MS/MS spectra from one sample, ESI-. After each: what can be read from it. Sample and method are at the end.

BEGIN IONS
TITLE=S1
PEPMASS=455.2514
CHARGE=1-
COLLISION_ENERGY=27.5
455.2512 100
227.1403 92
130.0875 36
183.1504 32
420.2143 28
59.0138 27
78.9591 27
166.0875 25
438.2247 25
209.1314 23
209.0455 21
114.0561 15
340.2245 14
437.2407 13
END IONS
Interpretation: C21H35N4O7-; most likely C21H36N4O7 as [M-H]-. No structure assigned. Estimated probability 0.97.
Peak assignments: 455.2512 = C21H35N4O7- (precursor); 438.2247 = C21H32N3O7- loss of NH3; 437.2407 = C21H33N4O6- loss of H2O; 420.2143 = C21H30N3O6- loss of H2O + NH3; 340.2245 = C17H30N3O4-; 227.1403 = C11H19N2O3-; 209.0455 = C10H9O5-; 183.1504 = C10H19N2O-; 166.0875 = C9H12NO2-; 130.0875 = C6H12NO2-; 114.0561 = C5H8NO2-; 59.0138 = C2H3O2-

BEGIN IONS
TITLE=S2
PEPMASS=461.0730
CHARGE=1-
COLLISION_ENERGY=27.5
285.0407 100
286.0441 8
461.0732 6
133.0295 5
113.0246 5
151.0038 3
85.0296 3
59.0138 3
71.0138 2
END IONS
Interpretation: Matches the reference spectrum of Luteolin 7-glucuronide. Formula C21H18O12, ion [M-H]-, structure O=C(O)C1OC(Oc2cc(O)c3c(=O)cc(-c4ccc(O)c(O)c4)oc3c2)C(O)C(O)C1O. Alternative with the same formula: Luteolin 3'-o-glucuronide (O=C(O)C1OC(Oc2cc(-c3cc(=O)c4c(O)cc(O)cc4o3)ccc2O)C(O)C(O)C1O).
Peak assignments: 461.0732 = C21H17O12- (precursor); 285.0407 = C15H9O6-; 133.0295 = C8H5O2-; 85.0296 = C4H5O2-; 71.0138 = C3H3O2-; 59.0138 = C2H3O2-

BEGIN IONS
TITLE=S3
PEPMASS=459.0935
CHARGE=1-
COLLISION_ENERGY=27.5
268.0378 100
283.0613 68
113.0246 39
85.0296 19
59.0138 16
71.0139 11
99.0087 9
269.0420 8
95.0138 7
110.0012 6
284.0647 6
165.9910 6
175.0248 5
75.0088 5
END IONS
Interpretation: C22H19O11-; most likely C22H20O11 as [M-H]-. No structure assigned. Estimated probability 0.99.
Candidates for C22H20O11 [M-H]-, with the chance of each: Wogonoside, COc1c(OC2OC(C(=O)O)C(O)C(O)C2O)cc(O)c2c(=O)cc(-c3ccccc3)oc12: 20%; Oroxyloside, COc1c(OC2OC(C(=O)O)C(O)C(O)C2O)cc2oc(-c3ccccc3)cc(=O)c2c1O: 9%; COc1c(O)c(OC2OC(C(=O)O)C(O)C(O)C2O)cc2oc(-c3ccccc3)cc(=O)c12: 4%; not listed: 67%
Peak assignments: 283.0613 = C16H11O5-; 268.0378 = C15H8O5-•; 175.0248 = C6H7O6-; 113.0246 = C5H5O3-; 99.0087 = C4H3O3-; 95.0138 = C5H3O2-; 85.0296 = C4H5O2-; 75.0088 = C2H3O3-; 71.0139 = C3H3O2-; 59.0138 = C2H3O2-

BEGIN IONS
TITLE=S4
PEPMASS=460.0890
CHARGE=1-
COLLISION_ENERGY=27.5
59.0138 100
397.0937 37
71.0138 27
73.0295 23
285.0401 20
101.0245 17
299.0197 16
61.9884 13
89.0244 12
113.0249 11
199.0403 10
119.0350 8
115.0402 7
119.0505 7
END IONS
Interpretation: Best ion formula, uncertain: C21H18NO11-. Estimated probability 0.84.
Peak assignments: 285.0401 = C15H9O6-; 199.0403 = C12H7O3-; 119.0505 = C8H7O-; 119.0350 = C4H7O4-; 115.0402 = C5H7O3-; 113.0249 = C5H5O3-; 101.0245 = C4H5O3-; 89.0244 = C3H5O3-; 73.0295 = C3H5O2-; 71.0138 = C3H3O2-; 59.0138 = C2H3O2-

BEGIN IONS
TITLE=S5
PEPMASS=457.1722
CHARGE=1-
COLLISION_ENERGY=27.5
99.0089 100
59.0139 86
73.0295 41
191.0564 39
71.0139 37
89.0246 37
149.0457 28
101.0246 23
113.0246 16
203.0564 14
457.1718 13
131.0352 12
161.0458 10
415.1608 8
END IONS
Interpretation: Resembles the [M-H]- spectrum of Phenylethanol + Hex-Pen (OCC1(O)COC(OCC2OC(OCCc3ccccc3)C(O)C(O)C2O)C1O, m/z 415.1610); the precursor differs by +C2H2O. Likely C21H30O11, observed as [M-H]-. Probably an acetyl group added; the site is not known. The link is tentative.
Peak assignments: 457.1718 = C21H29O11- (precursor); 203.0564 = C8H11O6-; 191.0564 = C7H11O6-; 161.0458 = C6H9O5-; 149.0457 = C5H9O5-; 131.0352 = C5H7O4-; 113.0246 = C5H5O3-; 101.0246 = C4H5O3-; 99.0089 = C4H3O3-; 89.0246 = C3H5O3-; 73.0295 = C3H5O2-; 71.0139 = C3H3O2-; 59.0139 = C2H3O2-

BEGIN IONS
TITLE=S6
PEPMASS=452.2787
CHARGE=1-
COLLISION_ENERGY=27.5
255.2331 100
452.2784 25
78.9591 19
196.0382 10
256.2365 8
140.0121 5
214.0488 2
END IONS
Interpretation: lysophosphatidylethanolamine; LPE 16:0; C21H44NO7P; [M-H]-.
Peak assignments: 452.2784 = C21H43NO7P- (precursor); 255.2331 = C16H31O2-; 196.0382 = C5H11NO5P-; 140.0121 = C2H7NO4P-; 78.9591 = O3P-

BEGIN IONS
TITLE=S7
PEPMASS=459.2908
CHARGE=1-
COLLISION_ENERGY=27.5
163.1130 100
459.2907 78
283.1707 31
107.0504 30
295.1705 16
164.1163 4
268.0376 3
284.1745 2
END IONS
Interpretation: C31H39O3-; most likely C31H40O3 as [M-H]-. No structure assigned. Class: Benzene and substituted derivatives. Estimated probability 1.00.
Candidates for C31H40O3 [M-H]-, with the chance of each: Cc1cc(Cc2cc(C)cc(C(C)(C)C)c2O)c(O)c(Cc2cc(C)cc(C(C)(C)C)c2O)c1: 48%; CCCCc1cc(C)cc(Cc2cc(C)cc(Cc3cc(C)cc(CCCC)c3O)c2O)c1O: 5%; not listed: 47%
Peak assignments: 459.2907 = C31H39O3- (precursor); 295.1705 = C20H23O2-; 283.1707 = C19H23O2-; 163.1130 = C11H15O-; 107.0504 = C7H7O-

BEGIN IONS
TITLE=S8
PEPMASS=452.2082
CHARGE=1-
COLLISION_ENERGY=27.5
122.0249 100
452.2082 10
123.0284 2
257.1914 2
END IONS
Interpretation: C26H30NO6-; most likely C26H31NO6 as [M-H]-. No structure assigned. Class: Prenol lipids. Estimated probability 0.91.
Candidates for C26H31NO6 [M-H]-, with the chance of each: 6-O-Nicotinoylbarbatin C, CC1=CCCC2C1(C)C(OC(=O)c1cccnc1)C(O)C(C)(O)C2(C)C=CC1=CC(=O)OC1: 10%; not listed: 90%
Peak assignments: 452.2082 = C26H30NO6- (precursor); 122.0249 = C6H4NO2-

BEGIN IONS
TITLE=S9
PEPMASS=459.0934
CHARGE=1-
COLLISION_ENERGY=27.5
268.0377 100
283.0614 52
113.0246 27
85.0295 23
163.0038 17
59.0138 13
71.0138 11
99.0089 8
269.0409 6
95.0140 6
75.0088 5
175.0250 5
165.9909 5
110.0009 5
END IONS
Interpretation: C22H19O11-; most likely C22H20O11 as [M-H]-. No structure assigned. Class: Flavonoids. Estimated probability 0.98.
Candidates for C22H20O11 [M-H]-, with the chance of each: Wogonoside, COc1c(OC2OC(C(=O)O)C(O)C(O)C2O)cc(O)c2c(=O)cc(-c3ccccc3)oc12: 20%; Oroxyloside, COc1c(OC2OC(C(=O)O)C(O)C(O)C2O)cc2oc(-c3ccccc3)cc(=O)c2c1O: 9%; COc1c(O)c(OC2OC(C(=O)O)C(O)C(O)C2O)cc2oc(-c3ccccc3)cc(=O)c12: 4%; not listed: 67%
Peak assignments: 283.0614 = C16H11O5-; 268.0377 = C15H8O5-•; 175.0250 = C6H7O6-; 113.0246 = C5H5O3-; 99.0089 = C4H3O3-; 95.0140 = C5H3O2-; 85.0295 = C4H5O2-; 75.0088 = C2H3O3-; 71.0138 = C3H3O2-; 59.0138 = C2H3O2-

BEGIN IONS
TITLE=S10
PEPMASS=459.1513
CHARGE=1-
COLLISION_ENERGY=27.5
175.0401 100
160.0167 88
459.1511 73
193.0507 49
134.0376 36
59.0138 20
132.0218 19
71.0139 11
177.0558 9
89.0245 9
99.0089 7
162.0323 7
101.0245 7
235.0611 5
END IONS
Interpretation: C20H27O12-; most likely C20H28O12 as [M-H]-. No structure assigned. Class: Fatty Acyls. Estimated probability 1.00.
Candidates for C20H28O12 [M-H]-, with the chance of each: COc1cc(C=CC(=O)OCC2OC(OCC(O)C(O)CO)C(O)C(O)C2O)ccc1O (in silico): 19%; not listed: 81%
Peak assignments: 459.1511 = C20H27O12- (precursor); 235.0611 = C12H11O5-; 193.0507 = C10H9O4-; 177.0558 = C10H9O3-; 175.0401 = C10H7O3-; 134.0376 = C8H6O2-•; 101.0245 = C4H5O3-; 99.0089 = C4H3O3-; 89.0245 = C3H5O3-; 71.0139 = C3H3O2-; 59.0138 = C2H3O2-

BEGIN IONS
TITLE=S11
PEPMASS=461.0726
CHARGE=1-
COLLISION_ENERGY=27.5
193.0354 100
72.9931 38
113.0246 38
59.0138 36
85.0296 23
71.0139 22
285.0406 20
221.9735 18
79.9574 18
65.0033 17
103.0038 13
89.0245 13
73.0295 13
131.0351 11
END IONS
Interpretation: The ion is C21H17O12-. Estimated probability 0.99.
Peak assignments: 285.0406 = C15H9O6-; 193.0354 = C6H9O7-; 131.0351 = C5H7O4-; 113.0246 = C5H5O3-; 103.0038 = C3H3O4-; 89.0245 = C3H5O3-; 85.0296 = C4H5O2-; 73.0295 = C3H5O2-; 72.9931 = C2HO3-; 71.0139 = C3H3O2-; 65.0033 = C4HO-; 59.0138 = C2H3O2-

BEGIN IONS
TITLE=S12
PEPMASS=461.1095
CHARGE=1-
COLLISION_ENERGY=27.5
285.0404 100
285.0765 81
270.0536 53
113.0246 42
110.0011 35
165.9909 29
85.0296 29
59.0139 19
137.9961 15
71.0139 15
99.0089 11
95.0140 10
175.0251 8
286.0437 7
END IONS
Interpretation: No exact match. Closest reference: a known compound, COc1c(OC2OC(C(=O)O)C(O)C(O)C2O)cc2oc(-c3ccccc3O)cc(=O)c2c1O ([M-H]- 475.0882), shifted by -13.9793 (+H2 -O). Formula C22H22O11, [M-H]-. The formula is firmer than the structure.
Peak assignments: 285.0765 = C16H13O5-; 270.0536 = C15H10O5-•; 175.0251 = C6H7O6-; 113.0246 = C5H5O3-; 99.0089 = C4H3O3-; 95.0140 = C5H3O2-; 85.0296 = C4H5O2-; 71.0139 = C3H3O2-; 59.0139 = C2H3O2-

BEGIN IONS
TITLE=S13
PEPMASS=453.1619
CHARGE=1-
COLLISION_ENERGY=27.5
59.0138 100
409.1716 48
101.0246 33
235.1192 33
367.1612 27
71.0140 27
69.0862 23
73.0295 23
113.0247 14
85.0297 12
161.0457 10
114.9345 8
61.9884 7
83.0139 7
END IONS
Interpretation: The ion is C18H29O13-. Estimated probability 0.97.
Peak assignments: 409.1716 = C17H29O11- loss of CO2; 367.1612 = C15H27O10- loss of C3H2O3; 235.1192 = C10H19O6-; 161.0457 = C6H9O5-; 113.0247 = C5H5O3-; 101.0246 = C4H5O3-; 85.0297 = C4H5O2-; 83.0139 = C4H3O2-; 73.0295 = C3H5O2-; 71.0140 = C3H3O2-; 59.0138 = C2H3O2-

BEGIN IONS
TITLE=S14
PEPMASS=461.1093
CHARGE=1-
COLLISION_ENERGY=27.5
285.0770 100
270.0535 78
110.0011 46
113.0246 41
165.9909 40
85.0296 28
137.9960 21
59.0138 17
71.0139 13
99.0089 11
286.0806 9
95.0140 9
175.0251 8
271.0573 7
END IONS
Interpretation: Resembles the [M-H]- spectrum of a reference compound (COc1c(OC2OC(C(=O)O)C(O)C(O)C2O)cc2oc(-c3ccccc3O)cc(=O)c2c1O, m/z 475.0882); the precursor differs by +H2 -O. That gives C22H22O11 ([M-H]-). Suggests a carbonyl reduced to CH2. The link is tentative.
Peak assignments: 285.0770 = C16H13O5-; 270.0535 = C15H10O5-•; 175.0251 = C6H7O6-; 113.0246 = C5H5O3-; 99.0089 = C4H3O3-; 95.0140 = C5H3O2-; 85.0296 = C4H5O2-; 71.0139 = C3H3O2-; 59.0138 = C2H3O2-

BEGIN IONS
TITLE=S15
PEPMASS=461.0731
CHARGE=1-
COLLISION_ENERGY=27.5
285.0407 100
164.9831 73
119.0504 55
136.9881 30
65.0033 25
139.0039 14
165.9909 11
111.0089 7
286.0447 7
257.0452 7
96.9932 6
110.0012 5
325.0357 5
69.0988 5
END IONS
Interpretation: The ion is C21H17O12-. Estimated probability 1.00.
Peak assignments: 325.0357 = C17H9O7-; 285.0407 = C15H9O6-; 257.0452 = C14H9O5-; 119.0504 = C8H7O-; 111.0089 = C5H3O3-; 96.9932 = C4HO3-; 65.0033 = C4HO-

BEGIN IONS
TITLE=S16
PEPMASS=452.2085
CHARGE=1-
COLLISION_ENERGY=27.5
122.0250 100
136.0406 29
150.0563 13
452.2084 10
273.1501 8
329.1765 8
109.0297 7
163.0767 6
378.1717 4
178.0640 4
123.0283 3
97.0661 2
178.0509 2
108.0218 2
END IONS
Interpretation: C26H30NO6-; most likely C26H31NO6 as [M-H]-. No structure assigned. Estimated probability 0.71.
Candidates for C26H31NO6 [M-H]-, with the chance of each: 6-O-Nicotinoylbarbatin C, CC1=CCCC2C1(C)C(OC(=O)c1cccnc1)C(O)C(C)(O)C2(C)C=CC1=CC(=O)OC1: 19%; not listed: 81%
Peak assignments: 452.2084 = C26H30NO6- (precursor); 378.1717 = C23H24NO4- loss of C3H6O2; 329.1765 = C20H25O4-; 273.1501 = C17H21O3-; 163.0767 = C10H11O2-; 150.0563 = C8H8NO2-; 136.0406 = C7H6NO2-; 122.0250 = C6H4NO2-; 109.0297 = C6H5O2-

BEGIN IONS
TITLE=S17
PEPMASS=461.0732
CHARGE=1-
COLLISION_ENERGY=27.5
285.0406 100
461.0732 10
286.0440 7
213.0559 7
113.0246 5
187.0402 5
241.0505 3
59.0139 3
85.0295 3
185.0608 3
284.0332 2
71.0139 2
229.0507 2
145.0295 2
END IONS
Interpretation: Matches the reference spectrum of Kaempferol 3-glucuronide. Formula C21H18O12, ion [M-H]-, structure O=C(O)C1OC(Oc2c(-c3ccc(O)cc3)oc3cc(O)cc(O)c3c2=O)C(O)C(O)C1O. Alternative with the same formula: Scutellarein-7-glucuronide (O=C(O)C1OC(Oc2cc3oc(-c4ccc(O)cc4)cc(=O)c3c(O)c2O)C(O)C(O)C1O). Belongs to Phenylpropanoids and polyketides > Flavonoids.
Peak assignments: 461.0732 = C21H17O12- (precursor); 285.0406 = C15H9O6-; 241.0505 = C14H9O4-; 229.0507 = C13H9O4-; 213.0559 = C13H9O3-; 113.0246 = C5H5O3-; 85.0295 = C4H5O2-; 71.0139 = C3H3O2-; 59.0139 = C2H3O2-

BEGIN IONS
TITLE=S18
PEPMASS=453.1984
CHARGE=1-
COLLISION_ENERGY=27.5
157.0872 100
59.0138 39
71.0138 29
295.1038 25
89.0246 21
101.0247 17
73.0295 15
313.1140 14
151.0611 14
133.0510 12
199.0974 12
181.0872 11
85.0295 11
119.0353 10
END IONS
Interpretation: The ion is C19H33O12-. Estimated probability 0.91.
Peak assignments: 313.1140 = C11H21O10-; 295.1038 = C11H19O9-; 199.0974 = C10H15O4-; 181.0872 = C10H13O3-; 157.0872 = C8H13O3-; 151.0611 = C5H11O5-; 133.0510 = C5H9O4-; 119.0353 = C4H7O4-; 101.0247 = C4H5O3-; 89.0246 = C3H5O3-; 85.0295 = C4H5O2-; 73.0295 = C3H5O2-; 71.0138 = C3H3O2-; 59.0138 = C2H3O2-

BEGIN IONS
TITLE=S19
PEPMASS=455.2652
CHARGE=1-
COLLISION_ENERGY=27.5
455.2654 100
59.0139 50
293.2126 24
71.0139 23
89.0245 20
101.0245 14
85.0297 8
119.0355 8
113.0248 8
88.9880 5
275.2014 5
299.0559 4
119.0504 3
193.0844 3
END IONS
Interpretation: C24H39O8-; most likely C24H40O8 as [M-H]-. No structure assigned. Estimated probability 0.98.
Peak assignments: 455.2654 = C24H39O8- (precursor); 293.2126 = C18H29O3-; 275.2014 = C18H27O2-; 119.0504 = C8H7O-; 119.0355 = C4H7O4-; 113.0248 = C5H5O3-; 101.0245 = C4H5O3-; 89.0245 = C3H5O3-; 88.9880 = C2HO4-; 85.0297 = C4H5O2-; 71.0139 = C3H3O2-; 59.0139 = C2H3O2-

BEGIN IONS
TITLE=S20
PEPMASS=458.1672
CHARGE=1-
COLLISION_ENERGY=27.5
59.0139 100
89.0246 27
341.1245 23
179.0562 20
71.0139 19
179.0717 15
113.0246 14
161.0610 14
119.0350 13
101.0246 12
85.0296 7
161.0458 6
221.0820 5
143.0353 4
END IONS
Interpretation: C20H28NO11-; most likely C20H29NO11 as [M-H]-. No structure assigned. Estimated probability 0.83.
Peak assignments: 341.1245 = C16H21O8-; 221.0820 = C12H13O4-; 179.0717 = C10H11O3-; 179.0562 = C6H11O6-; 161.0610 = C10H9O2-; 161.0458 = C6H9O5-; 143.0353 = C6H7O4-; 119.0350 = C4H7O4-; 113.0246 = C5H5O3-; 101.0246 = C4H5O3-; 89.0246 = C3H5O3-; 85.0296 = C4H5O2-; 71.0139 = C3H3O2-; 59.0139 = C2H3O2-

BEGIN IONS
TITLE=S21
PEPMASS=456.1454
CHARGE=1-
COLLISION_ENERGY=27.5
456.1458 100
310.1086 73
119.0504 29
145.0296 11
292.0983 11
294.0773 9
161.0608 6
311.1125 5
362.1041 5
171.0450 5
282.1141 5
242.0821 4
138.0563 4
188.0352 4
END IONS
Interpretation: C27H22NO6-; most likely C27H23NO6 as [M-H]-. No structure assigned. Estimated probability 0.97.
Peak assignments: 456.1458 = C27H22NO6- (precursor); 362.1041 = C21H16NO5- loss of C6H6O; 310.1086 = C18H16NO4-; 294.0773 = C17H12NO4-; 292.0983 = C18H14NO3-; 282.1141 = C17H16NO3-; 242.0821 = C14H12NO3-; 188.0352 = C10H6NO3-; 171.0450 = C11H7O2-; 161.0608 = C10H9O2-; 145.0296 = C9H5O2-; 138.0563 = C7H8NO2-; 119.0504 = C8H7O-

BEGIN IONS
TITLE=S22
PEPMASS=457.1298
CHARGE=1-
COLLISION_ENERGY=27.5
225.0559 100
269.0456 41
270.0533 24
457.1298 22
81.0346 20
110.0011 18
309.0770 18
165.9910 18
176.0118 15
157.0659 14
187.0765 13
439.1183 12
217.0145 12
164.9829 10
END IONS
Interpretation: Best ion formula, uncertain: C27H21O7-. Estimated probability 0.90.
Peak assignments: 457.1298 = C27H21O7- (precursor); 439.1183 = C27H19O6- loss of H2O; 309.0770 = C18H13O5-; 270.0533 = C15H10O5-•; 269.0456 = C15H9O5-; 225.0559 = C14H9O3-; 187.0765 = C12H11O2-; 157.0659 = C11H9O-; 81.0346 = C5H5O-

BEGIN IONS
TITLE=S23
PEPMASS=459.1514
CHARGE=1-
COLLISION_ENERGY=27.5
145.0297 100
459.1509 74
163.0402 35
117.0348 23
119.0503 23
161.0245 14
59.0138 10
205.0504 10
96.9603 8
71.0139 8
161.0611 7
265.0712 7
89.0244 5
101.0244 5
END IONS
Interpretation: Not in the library, but it fragments like Glucopyranoside, beta-L-fructofuranosyl 6-O-[(2E)-3-(4-hydroxyphenyl)-1-oxo-2-propen-1-yl]- (O=C(C=Cc1ccc(O)cc1)OCC1OC(OC2(CO)OC(CO)C(O)C2O)C(O)C(O)C1O) offset by -27.9949 = -CO. Formula C20H28O12, [M-H]-. Treat the relationship as a lead only.
Peak assignments: 459.1509 = C20H27O12- (precursor); 265.0712 = C13H13O6-; 205.0504 = C11H9O4-; 163.0402 = C9H7O3-; 161.0611 = C10H9O2-; 145.0297 = C9H5O2-; 119.0503 = C8H7O-; 117.0348 = C8H5O-; 101.0244 = C4H5O3-; 89.0244 = C3H5O3-; 71.0139 = C3H3O2-; 59.0138 = C2H3O2-

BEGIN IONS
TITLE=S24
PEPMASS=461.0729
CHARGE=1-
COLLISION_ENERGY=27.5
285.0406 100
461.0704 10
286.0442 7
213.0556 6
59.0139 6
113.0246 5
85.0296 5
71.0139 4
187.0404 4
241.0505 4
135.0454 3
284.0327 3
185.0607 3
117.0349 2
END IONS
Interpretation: C21H18O12, [M-H]-: Kaempferol 3-glucuronide or an isomer (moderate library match). O=C(O)C1OC(Oc2c(-c3ccc(O)cc3)oc3cc(O)cc(O)c3c2=O)C(O)C(O)C1O Could also be Scutellarein-7-glucuronide (O=C(O)C1OC(Oc2cc3oc(-c4ccc(O)cc4)cc(=O)c3c(O)c2O)C(O)C(O)C1O). Compound class: Phenylpropanoids and polyketides > Flavonoids.
Peak assignments: 461.0704 = C21H17O12- (precursor); 285.0406 = C15H9O6-; 241.0505 = C14H9O4-; 213.0556 = C13H9O3-; 113.0246 = C5H5O3-; 85.0296 = C4H5O2-; 71.0139 = C3H3O2-; 59.0139 = C2H3O2-

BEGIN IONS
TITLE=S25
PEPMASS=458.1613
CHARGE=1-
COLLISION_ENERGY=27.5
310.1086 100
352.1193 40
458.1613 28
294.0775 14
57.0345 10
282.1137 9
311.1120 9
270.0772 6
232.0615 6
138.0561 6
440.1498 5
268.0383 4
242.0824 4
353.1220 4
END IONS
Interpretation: C27H24NO6-; most likely C27H25NO6 as [M-H]-. No structure assigned. Estimated probability 0.98.
Peak assignments: 458.1613 = C27H24NO6- (precursor); 440.1498 = C27H22NO5- loss of H2O; 352.1193 = C20H18NO5-; 310.1086 = C18H16NO4-; 294.0775 = C17H12NO4-; 282.1137 = C17H16NO3-; 270.0772 = C15H12NO4-; 242.0824 = C14H12NO3-; 232.0615 = C12H10NO4-; 138.0561 = C7H8NO2-; 57.0345 = C3H5O-

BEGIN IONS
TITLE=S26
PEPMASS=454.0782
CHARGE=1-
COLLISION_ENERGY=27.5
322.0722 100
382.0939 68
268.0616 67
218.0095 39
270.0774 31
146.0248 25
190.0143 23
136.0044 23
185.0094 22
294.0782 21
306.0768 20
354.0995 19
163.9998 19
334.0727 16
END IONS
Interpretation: Best ion formula, uncertain: C22H16NO10-. Estimated probability 0.60.
Peak assignments: 382.0939 = C20H16NO7- loss of C2O3; 354.0995 = C19H16NO6- loss of C3O4; 334.0727 = C19H12NO5-; 322.0722 = C18H12NO5-; 306.0768 = C18H12NO4-; 294.0782 = C17H12NO4-; 270.0774 = C15H12NO4-; 268.0616 = C15H10NO4-; 185.0094 = C7H5O6-

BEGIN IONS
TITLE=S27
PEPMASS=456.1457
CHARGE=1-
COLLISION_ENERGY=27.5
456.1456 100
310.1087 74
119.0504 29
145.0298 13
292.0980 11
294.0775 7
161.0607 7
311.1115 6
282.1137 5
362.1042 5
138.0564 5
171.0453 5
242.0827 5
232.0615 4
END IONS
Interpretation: C27H22NO6-; most likely C27H23NO6 as [M-H]-. No structure assigned. Estimated probability 0.97.
Peak assignments: 456.1456 = C27H22NO6- (precursor); 362.1042 = C21H16NO5- loss of C6H6O; 310.1087 = C18H16NO4-; 294.0775 = C17H12NO4-; 292.0980 = C18H14NO3-; 282.1137 = C17H16NO3-; 242.0827 = C14H12NO3-; 232.0615 = C12H10NO4-; 171.0453 = C11H7O2-; 161.0607 = C10H9O2-; 145.0298 = C9H5O2-; 138.0564 = C7H8NO2-; 119.0504 = C8H7O-

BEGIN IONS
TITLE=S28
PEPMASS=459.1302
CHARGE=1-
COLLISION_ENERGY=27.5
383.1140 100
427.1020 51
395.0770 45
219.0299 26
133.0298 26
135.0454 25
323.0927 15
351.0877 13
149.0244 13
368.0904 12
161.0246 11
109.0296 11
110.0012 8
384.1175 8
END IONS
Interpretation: C23H23O10-; most likely C23H24O10 as [M-H]-. No structure assigned. Estimated probability 0.98.
Peak assignments: 395.0770 = C21H15O8- loss of C2H8O2; 383.1140 = C21H19O7- loss of C2H4O3; 368.0904 = C20H16O7-•; 351.0877 = C20H15O6-; 323.0927 = C19H15O5-; 219.0299 = C11H7O5-; 161.0246 = C9H5O3-; 149.0244 = C8H5O3-; 135.0454 = C8H7O2-; 133.0298 = C8H5O2-; 109.0296 = C6H5O2-

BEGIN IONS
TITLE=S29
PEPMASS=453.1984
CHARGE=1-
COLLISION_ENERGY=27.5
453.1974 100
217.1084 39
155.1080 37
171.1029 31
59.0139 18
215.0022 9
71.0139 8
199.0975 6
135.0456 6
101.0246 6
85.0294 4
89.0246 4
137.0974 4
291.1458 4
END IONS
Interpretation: C19H33O12-; most likely C19H34O12 as [M-H]-. No structure assigned. Estimated probability 0.97.
Peak assignments: 453.1974 = C19H33O12- (precursor); 291.1458 = C13H23O7-; 217.1084 = C10H17O5-; 199.0975 = C10H15O4-; 171.1029 = C9H15O3-; 155.1080 = C9H15O2-; 137.0974 = C9H13O-; 135.0456 = C8H7O2-; 101.0246 = C4H5O3-; 89.0246 = C3H5O3-; 85.0294 = C4H5O2-; 71.0139 = C3H3O2-; 59.0139 = C2H3O2-

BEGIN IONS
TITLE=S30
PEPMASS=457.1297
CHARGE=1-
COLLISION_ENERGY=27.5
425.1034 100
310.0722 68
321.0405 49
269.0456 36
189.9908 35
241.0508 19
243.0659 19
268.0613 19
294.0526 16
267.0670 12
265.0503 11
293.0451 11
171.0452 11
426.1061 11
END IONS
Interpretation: C27H21O7-; most likely C27H22O7 as [M-H]-. No structure assigned. Estimated probability 0.95.
Peak assignments: 425.1034 = C26H17O6- loss of CH4O; 293.0451 = C17H9O5-; 269.0456 = C15H9O5-; 267.0670 = C16H11O4-; 265.0503 = C16H9O4-; 243.0659 = C14H11O4-; 241.0508 = C14H9O4-; 171.0452 = C11H7O2-

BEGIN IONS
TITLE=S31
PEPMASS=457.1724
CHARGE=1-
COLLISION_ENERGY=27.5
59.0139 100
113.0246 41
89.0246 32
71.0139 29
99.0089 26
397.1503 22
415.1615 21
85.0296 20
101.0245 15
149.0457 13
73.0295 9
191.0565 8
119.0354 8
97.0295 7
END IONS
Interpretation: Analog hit: Rosarin | OCC1OC(OCC2OC(OCC=Cc3ccccc3)C(O)C(O)C2O)C(O)C1O | [M-H]- | delta +30.0106 | +CH2O. That gives C21H30O11 ([M-H]-). The scaffold is a hypothesis.
Peak assignments: 191.0565 = C7H11O6-; 119.0354 = C4H7O4-; 113.0246 = C5H5O3-; 101.0245 = C4H5O3-; 99.0089 = C4H3O3-; 97.0295 = C5H5O2-; 89.0246 = C3H5O3-; 85.0296 = C4H5O2-; 73.0295 = C3H5O2-; 71.0139 = C3H3O2-; 59.0139 = C2H3O2-

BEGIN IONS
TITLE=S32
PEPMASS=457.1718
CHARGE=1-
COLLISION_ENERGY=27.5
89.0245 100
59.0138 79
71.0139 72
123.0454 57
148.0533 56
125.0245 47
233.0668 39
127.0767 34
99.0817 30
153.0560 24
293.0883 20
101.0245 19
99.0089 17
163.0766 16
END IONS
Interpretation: C21H29O11-; most likely C21H30O11 as [M-H]-. No structure assigned. Class: Organooxygen compounds. Estimated probability 0.97.
Candidates for C21H30O11 [M-H]-, with the chance of each: 2-Methoxy-4-allylphenyl 6-O-apio-furanosyl-glucopyranoside, C=CCc1ccc(OC2OC(COC3OCC(O)(CO)C3O)C(O)C(O)C2O)c(OC)c1: 46%; Gein, C=CCc1ccc(OC2OC(COC3OCC(O)C(O)C3O)C(O)C(O)C2O)c(OC)c1: 5%; not listed: 49%
Peak assignments: 293.0883 = C11H17O9-; 233.0668 = C9H13O7-; 163.0766 = C10H11O2-; 153.0560 = C8H9O3-; 148.0533 = C9H8O2-•; 127.0767 = C7H11O2-; 125.0245 = C6H5O3-; 123.0454 = C7H7O2-; 101.0245 = C4H5O3-; 99.0817 = C6H11O-; 99.0089 = C4H3O3-; 89.0245 = C3H5O3-; 71.0139 = C3H3O2-; 59.0138 = C2H3O2-

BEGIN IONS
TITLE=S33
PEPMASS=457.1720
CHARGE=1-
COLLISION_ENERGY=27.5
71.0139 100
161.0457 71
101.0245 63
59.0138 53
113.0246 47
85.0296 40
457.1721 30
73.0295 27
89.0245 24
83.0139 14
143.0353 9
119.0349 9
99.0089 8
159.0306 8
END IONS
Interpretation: C21H29O11-; most likely C21H30O11 as [M-H]-. No structure assigned. Estimated probability 0.96.
Peak assignments: 457.1721 = C21H29O11- (precursor); 161.0457 = C6H9O5-; 159.0306 = C6H7O5-; 143.0353 = C6H7O4-; 119.0349 = C4H7O4-; 113.0246 = C5H5O3-; 101.0245 = C4H5O3-; 99.0089 = C4H3O3-; 89.0245 = C3H5O3-; 85.0296 = C4H5O2-; 83.0139 = C4H3O2-; 73.0295 = C3H5O2-; 71.0139 = C3H3O2-; 59.0138 = C2H3O2-

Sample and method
Source given for the study: Scutellaria barbata
Mass spectrometer: Q Exactive
Dataset: Reference metabolome of Scutellaria barbata, several tissues, redundant spectra removed
